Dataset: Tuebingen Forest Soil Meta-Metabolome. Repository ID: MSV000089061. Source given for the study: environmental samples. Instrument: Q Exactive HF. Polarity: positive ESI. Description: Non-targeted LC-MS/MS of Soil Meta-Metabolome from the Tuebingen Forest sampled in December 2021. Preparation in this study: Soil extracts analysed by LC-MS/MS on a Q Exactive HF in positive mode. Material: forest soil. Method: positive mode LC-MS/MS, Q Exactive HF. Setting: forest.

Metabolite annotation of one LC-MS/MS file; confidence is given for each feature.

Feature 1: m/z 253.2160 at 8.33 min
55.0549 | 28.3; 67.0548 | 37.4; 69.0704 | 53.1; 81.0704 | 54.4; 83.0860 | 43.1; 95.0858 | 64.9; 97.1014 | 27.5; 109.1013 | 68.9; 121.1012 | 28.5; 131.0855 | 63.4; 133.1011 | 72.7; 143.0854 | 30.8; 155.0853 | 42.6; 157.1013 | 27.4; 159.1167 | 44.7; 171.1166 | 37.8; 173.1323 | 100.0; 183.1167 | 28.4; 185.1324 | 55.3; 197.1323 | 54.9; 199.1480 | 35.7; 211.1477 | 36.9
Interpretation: The ion is C16H29O2+. Confidence 0.97.
Assigned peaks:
- 109.1013 = C8H13+
- 97.1014 = C7H13+
- 95.0858 = C7H11+
- 83.0860 = C6H11+
- 81.0704 = C6H9+
- 69.0704 = C5H9+
- 67.0548 = C5H7+
- 55.0549 = C4H7+

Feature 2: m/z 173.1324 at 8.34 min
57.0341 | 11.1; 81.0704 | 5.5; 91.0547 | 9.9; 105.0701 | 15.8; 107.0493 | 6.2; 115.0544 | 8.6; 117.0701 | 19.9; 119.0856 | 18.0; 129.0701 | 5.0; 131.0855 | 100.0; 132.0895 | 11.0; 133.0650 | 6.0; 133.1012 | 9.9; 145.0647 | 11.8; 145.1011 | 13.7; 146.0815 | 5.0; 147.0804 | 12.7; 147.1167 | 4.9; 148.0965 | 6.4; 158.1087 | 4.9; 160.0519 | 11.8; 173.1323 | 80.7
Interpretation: The ion is C13H17+. Confidence 0.99.
Assigned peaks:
- 129.0701 = C10H9+ (C3H8 lost)
- 119.0856 = C9H11+ (C4H6 lost)
- 117.0701 = C9H9+ (C4H8 lost)
- 115.0544 = C9H7+ (C4H10 lost)
- 105.0701 = C8H9+ (C5H8 lost)
- 91.0547 = C7H7+ (C6H10 lost)
- 81.0704 = C6H9+ (C7H8 lost)

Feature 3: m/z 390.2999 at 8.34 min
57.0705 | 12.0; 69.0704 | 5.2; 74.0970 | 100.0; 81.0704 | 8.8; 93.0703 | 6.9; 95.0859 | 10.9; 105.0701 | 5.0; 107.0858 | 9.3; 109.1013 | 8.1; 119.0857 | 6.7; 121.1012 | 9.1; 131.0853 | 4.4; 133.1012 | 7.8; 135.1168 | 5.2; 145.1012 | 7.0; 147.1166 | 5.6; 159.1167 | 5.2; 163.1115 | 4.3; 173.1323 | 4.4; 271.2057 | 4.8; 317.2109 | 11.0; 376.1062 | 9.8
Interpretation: The ion is C24H40NO3+. Confidence 0.99.
Assigned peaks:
- 317.2109 = C20H29O3+ (C4H11N lost)
- 271.2057 = C19H27O+
- 163.1115 = C11H15O+
- 119.0857 = C9H11+
- 109.1013 = C8H13+
- 107.0858 = C8H11+
- 105.0701 = C8H9+
- 95.0859 = C7H11+
- 93.0703 = C7H9+
- 81.0704 = C6H9+
- 69.0704 = C5H9+
- 57.0705 = C4H9+

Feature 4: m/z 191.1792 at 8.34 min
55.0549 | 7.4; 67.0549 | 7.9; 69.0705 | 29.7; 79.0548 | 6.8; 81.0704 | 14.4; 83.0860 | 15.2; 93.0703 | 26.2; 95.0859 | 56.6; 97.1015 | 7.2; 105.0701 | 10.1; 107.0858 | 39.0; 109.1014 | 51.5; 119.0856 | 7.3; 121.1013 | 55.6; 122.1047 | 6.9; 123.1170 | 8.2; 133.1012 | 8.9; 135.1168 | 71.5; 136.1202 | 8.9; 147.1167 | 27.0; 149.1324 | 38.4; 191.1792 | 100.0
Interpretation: The ion is C14H23+. Confidence 1.00.
Assigned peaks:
- 191.1792 = C14H23+ (precursor)
- 149.1324 = C11H17+ (C3H6 lost)
- 123.1170 = C9H15+ (C5H8 lost)
- 119.0856 = C9H11+ (C5H12 lost)
- 109.1014 = C8H13+ (C6H10 lost)
- 107.0858 = C8H11+ (C6H12 lost)
- 105.0701 = C8H9+ (C6H14 lost)
- 97.1015 = C7H13+ (C7H10 lost)
- 95.0859 = C7H11+ (C7H12 lost)
- 93.0703 = C7H9+ (C7H14 lost)
- 83.0860 = C6H11+
- 81.0704 = C6H9+
- 79.0548 = C6H7+
- 69.0705 = C5H9+
- 67.0549 = C5H7+
- 55.0549 = C4H7+

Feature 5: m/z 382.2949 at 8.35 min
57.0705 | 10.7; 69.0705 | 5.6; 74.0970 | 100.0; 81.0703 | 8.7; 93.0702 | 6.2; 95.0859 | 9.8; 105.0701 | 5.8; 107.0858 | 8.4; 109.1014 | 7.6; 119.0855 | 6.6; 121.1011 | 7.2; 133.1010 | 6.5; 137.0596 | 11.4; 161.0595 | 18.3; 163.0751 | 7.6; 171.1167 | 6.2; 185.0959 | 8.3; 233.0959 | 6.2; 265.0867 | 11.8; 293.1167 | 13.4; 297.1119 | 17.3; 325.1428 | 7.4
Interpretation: The ion is C22H40NO4+. Confidence 1.00.
Assigned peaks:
- 185.0959 = C13H13O+
- 163.0751 = C10H11O2+
- 161.0595 = C10H9O2+
- 137.0596 = C8H9O2+
- 119.0855 = C9H11+
- 109.1014 = C8H13+
- 107.0858 = C8H11+
- 105.0701 = C8H9+
- 95.0859 = C7H11+
- 93.0702 = C7H9+
- 81.0703 = C6H9+
- 69.0705 = C5H9+
- 57.0705 = C4H9+

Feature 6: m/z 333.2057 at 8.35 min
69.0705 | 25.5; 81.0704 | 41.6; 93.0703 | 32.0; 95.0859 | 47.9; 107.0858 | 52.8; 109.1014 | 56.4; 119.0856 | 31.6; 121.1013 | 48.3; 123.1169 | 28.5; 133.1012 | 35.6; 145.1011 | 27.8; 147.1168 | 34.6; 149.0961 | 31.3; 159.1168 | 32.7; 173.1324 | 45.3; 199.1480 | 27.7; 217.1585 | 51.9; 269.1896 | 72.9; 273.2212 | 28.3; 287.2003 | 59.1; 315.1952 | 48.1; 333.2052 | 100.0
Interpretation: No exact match. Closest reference: 9-hydroxy-1,4a-dimethyl-7-propan-2-yl-2,3,4,9,10,10a-hexahydrophenanthrene-1-carboxylic acid, CC(C)c1ccc2c(c1)C(O)CC1C(C)(C(=O)O)CCCC21C ([M+H]+ 317.2111), shifted by +15.9949 (+O). That gives C20H28O4 ([M+H]+). The link is tentative.
Assigned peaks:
- 333.2052 = C20H29O4+ (precursor)
- 315.1952 = C20H27O3+ (H2O lost)
- 287.2003 = C19H27O2+ (CH2O2 lost)
- 269.1896 = C19H25O+ (CH2O2 + H2O lost)
- 123.1169 = C9H15+
- 119.0856 = C9H11+
- 109.1014 = C8H13+
- 107.0858 = C8H11+
- 95.0859 = C7H11+
- 93.0703 = C7H9+
- 81.0704 = C6H9+
- 69.0705 = C5H9+

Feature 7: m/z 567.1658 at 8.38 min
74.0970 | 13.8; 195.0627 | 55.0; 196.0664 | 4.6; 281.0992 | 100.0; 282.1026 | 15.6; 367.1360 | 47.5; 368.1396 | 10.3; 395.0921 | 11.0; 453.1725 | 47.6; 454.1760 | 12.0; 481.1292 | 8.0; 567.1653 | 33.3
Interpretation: No annotation.

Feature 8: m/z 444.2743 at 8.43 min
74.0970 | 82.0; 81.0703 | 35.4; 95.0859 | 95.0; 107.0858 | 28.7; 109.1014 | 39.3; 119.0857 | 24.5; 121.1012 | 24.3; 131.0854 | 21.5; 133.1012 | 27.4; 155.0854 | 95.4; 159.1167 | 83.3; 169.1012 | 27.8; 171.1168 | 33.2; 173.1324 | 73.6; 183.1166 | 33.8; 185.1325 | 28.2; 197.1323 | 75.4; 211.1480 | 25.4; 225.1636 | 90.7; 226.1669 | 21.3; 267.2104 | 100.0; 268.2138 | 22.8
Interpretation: The ion is C26H38NO5+. Confidence 0.92.
Assigned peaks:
- 267.2104 = C20H27+
- 225.1636 = C17H21+
- 211.1480 = C16H19+
- 197.1323 = C15H17+
- 185.1325 = C14H17+
- 183.1166 = C14H15+
- 169.1012 = C13H13+
- 155.0854 = C12H11+
- 119.0857 = C9H11+
- 109.1014 = C8H13+
- 107.0858 = C8H11+
- 95.0859 = C7H11+
- 81.0703 = C6H9+
- 74.0970 = C4H12N+
